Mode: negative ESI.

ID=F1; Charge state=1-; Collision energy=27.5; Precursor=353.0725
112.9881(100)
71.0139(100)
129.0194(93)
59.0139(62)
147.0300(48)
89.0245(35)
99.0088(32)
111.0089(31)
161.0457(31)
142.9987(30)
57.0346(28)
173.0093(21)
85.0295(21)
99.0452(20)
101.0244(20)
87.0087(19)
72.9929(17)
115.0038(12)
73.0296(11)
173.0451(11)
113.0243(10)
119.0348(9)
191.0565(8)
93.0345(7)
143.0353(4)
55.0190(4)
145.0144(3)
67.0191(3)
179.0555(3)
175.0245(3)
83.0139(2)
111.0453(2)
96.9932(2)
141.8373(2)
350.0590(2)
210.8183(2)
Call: Likely formula C12H18O12 ([M-H]-, ion C12H17O12-). Confidence 0.96.
Annotated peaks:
  57.0346 = C3H5O-
  59.0139 = C2H3O2-
  71.0139 = C3H3O2-
  72.9929 = C2HO3-
  73.0296 = C3H5O2-
  85.0295 = C4H5O2-
  87.0087 = C3H3O3-
  89.0245 = C3H5O3-
  93.0345 = C6H5O-
  99.0088 = C4H3O3-
  99.0452 = C5H7O2-
  101.0244 = C4H5O3-
  111.0089 = C5H3O3-
  112.9881 = C4HO4-
  113.0243 = C5H5O3-
  115.0038 = C4H3O4-
  119.0348 = C4H7O4-
  129.0194 = C5H5O4-
  142.9987 = C5H3O5-
  143.0353 = C6H7O4-
  147.0300 = C5H7O5-
  161.0457 = C6H9O5- (loss of C6H8O7)
  173.0093 = C6H5O6- (loss of C6H12O6)
  173.0451 = C7H9O5- (loss of C5H8O7)
  191.0565 = C7H11O6- (loss of C5H6O6)

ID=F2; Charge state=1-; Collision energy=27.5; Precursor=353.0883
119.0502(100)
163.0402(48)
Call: Likely formula C16H18O9 ([M-H]-, ion C16H17O9-). Confidence 0.90.
Structure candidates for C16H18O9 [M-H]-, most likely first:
  COC(=O)C1OC(Oc2ccc(C=CC(=O)O)cc2)C(O)C(O)C1O (0.44)
  something else (0.56)
Annotated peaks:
  119.0502 = C8H7O-
  163.0402 = C9H7O3- (loss of C7H10O6)

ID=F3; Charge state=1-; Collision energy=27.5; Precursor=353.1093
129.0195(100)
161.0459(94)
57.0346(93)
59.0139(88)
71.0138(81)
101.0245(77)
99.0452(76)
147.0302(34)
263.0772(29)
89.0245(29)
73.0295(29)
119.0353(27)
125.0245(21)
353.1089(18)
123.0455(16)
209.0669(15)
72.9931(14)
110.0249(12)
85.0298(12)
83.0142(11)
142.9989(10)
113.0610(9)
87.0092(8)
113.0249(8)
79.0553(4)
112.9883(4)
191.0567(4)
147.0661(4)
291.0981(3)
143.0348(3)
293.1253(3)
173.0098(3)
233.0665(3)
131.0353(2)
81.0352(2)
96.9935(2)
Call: Likely formula C13H22O11 ([M-H]-, ion C13H21O11-). Confidence 0.81.
Annotated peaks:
  57.0346 = C3H5O-
  59.0139 = C2H3O2-
  71.0138 = C3H3O2-
  72.9931 = C2HO3-
  73.0295 = C3H5O2-
  79.0553 = C6H7-
  83.0142 = C4H3O2-
  85.0298 = C4H5O2-
  87.0092 = C3H3O3-
  89.0245 = C3H5O3-
  99.0452 = C5H7O2-
  101.0245 = C4H5O3-
  112.9883 = C4HO4-
  113.0249 = C5H5O3-
  113.0610 = C6H9O2-
  119.0353 = C4H7O4-
  123.0455 = C7H7O2-
  125.0245 = C6H5O3-
  129.0195 = C5H5O4-
  142.9989 = C5H3O5-
  147.0302 = C5H7O5-
  161.0459 = C6H9O5- (loss of C7H12O6)
  191.0567 = C7H11O6- (loss of C6H10O5)
  209.0669 = C7H13O7- (loss of C6H8O4)
  263.0772 = C10H15O8- (loss of C3H6O3)
  353.1089 = C13H21O11- (precursor)

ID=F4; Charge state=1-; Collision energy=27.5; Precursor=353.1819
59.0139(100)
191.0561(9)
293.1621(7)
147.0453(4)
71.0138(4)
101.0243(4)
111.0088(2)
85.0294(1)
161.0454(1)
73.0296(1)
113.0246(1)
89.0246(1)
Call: The ion is C15H29O9-. Confidence 1.00.
Annotated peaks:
  59.0139 = C2H3O2-
  71.0138 = C3H3O2-
  101.0243 = C4H5O3-
  147.0453 = C9H7O2-
  191.0561 = C7H11O6- (loss of C8H18O3)

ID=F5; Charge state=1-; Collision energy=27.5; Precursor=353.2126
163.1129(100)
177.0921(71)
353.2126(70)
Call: Likely formula C23H30O3 ([M-H]-, ion C23H29O3-). Confidence 1.00.
Structure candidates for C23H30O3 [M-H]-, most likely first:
  Cc1cc(Cc2cc(C)cc(C(C)(C)C=O)c2O)c(O)c(C(C)(C)C)c1 (in silico) (0.10)
  Cc1cc(C(C)(C)C)cc(Cc2cc(C(C)(C)C)cc(C=O)c2O)c1O (0.09)
  Cc1cc(Cc2cc(C=O)cc(C(C)(C)C)c2O)c(O)c(C(C)(C)C)c1 (in silico) (0.04)
  bis(3-tert-butyl-2-hydroxy-5-methylphenyl)methanone, Cc1cc(C(=O)c2cc(C)cc(C(C)(C)C)c2O)c(O)c(C(C)(C)C)c1 (0.03)
  something else (0.74)
Annotated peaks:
  163.1129 = C11H15O- (loss of C12H14O2)
  177.0921 = C11H13O2- (loss of C12H16O)
  353.2126 = C23H29O3- (precursor)

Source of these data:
Source given for the study: Cycas revoluta
Mass spectrometer: Q Exactive
Dataset: Reference metabolome of Cycas revoluta, several tissues, redundant spectra removed
